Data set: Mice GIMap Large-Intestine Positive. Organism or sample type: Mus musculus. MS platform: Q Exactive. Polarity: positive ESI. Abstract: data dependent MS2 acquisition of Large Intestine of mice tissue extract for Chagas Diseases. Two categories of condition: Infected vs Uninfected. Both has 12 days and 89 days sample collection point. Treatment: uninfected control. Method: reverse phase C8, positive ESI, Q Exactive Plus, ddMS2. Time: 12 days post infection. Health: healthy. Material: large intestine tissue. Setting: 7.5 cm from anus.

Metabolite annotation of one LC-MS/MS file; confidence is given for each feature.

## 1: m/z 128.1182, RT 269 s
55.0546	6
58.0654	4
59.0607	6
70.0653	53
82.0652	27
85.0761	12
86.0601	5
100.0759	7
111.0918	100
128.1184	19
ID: Likely formula C6H13N3 ([M+H]+, ion C6H14N3+).
Ranked candidates for C6H13N3 [M+H]+: 2-(2-methyl-4,5-dihydroimidazol-1-yl)ethanamine, CC1=NCCN1CCN 23%; (2-methyl-1,4,5,6-tetrahydropyrimidin-6-yl)methanamine, CC1=NCCC(CN)N1 6%; 2,6-dimethyl-1,4,5,6-tetrahydropyrimidin-4-amine, CC1=NC(N)CC(C)N1 4%; other 67%
Peak formulas, by exact mass: 55.0546 = C4H7+; 58.0654 = C3H8N+; 59.0607 = C2H7N2+; 70.0653 = C4H8N+; 82.0652 = C5H8N+; 85.0761 = C4H9N2+; 111.0918 = C6H11N2+; 128.1184 = C6H14N3+ precursor

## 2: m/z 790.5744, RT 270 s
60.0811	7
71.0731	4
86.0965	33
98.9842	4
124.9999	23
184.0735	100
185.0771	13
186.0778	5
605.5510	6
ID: Lipid: PC O-38:7 (C46H80NO7P, [M+H]+). Only the total of carbons and double bonds is known.
Peak formulas, by exact mass: 60.0811 = C3H10N+; 86.0965 = C5H12N+; 98.9842 = H4O4P+; 124.9999 = C2H6O4P+; 184.0735 = C5H15NO4P+; 605.5510 = C39H73O4+

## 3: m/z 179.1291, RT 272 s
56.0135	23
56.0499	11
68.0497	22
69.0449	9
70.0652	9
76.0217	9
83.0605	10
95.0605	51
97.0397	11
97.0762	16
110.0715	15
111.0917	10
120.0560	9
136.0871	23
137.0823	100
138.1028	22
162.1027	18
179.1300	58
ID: The ion is C9H15N4+.
Peak formulas, by exact mass: 56.0499 = C3H6N+; 68.0497 = C4H6N+; 69.0449 = C3H5N2+; 70.0652 = C4H8N+; 83.0605 = C4H7N2+; 95.0605 = C5H7N2+; 97.0762 = C5H9N2+; 110.0715 = C5H8N3+; 111.0917 = C6H11N2+; 120.0560 = C6H6N3+; 136.0871 = C7H10N3+; 137.0823 = C6H9N4+; 138.1028 = C7H12N3+; 162.1027 = C9H12N3+; 179.1300 = C9H15N4+ precursor

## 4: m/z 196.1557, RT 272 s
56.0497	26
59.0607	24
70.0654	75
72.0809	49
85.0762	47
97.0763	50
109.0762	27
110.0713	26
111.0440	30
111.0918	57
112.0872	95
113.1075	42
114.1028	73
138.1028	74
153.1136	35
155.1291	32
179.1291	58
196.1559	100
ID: Ion formula probably C9H18N5+.
Peak formulas, by exact mass: 56.0497 = C3H6N+; 59.0607 = C2H7N2+; 70.0654 = C4H8N+; 72.0809 = C4H10N+; 85.0762 = C4H9N2+; 97.0763 = C5H9N2+; 109.0762 = C6H9N2+; 110.0713 = C5H8N3+; 111.0918 = C6H11N2+; 112.0872 = C5H10N3+; 113.1075 = C6H13N2+; 114.1028 = C5H12N3+; 138.1028 = C7H12N3+; 153.1136 = C7H13N4+; 155.1291 = C7H15N4+; 179.1291 = C9H15N4+; 196.1559 = C9H18N5+ precursor

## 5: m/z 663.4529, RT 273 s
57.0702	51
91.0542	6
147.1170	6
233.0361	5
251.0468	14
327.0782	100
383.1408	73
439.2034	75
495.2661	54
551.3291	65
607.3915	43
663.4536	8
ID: Not annotated.
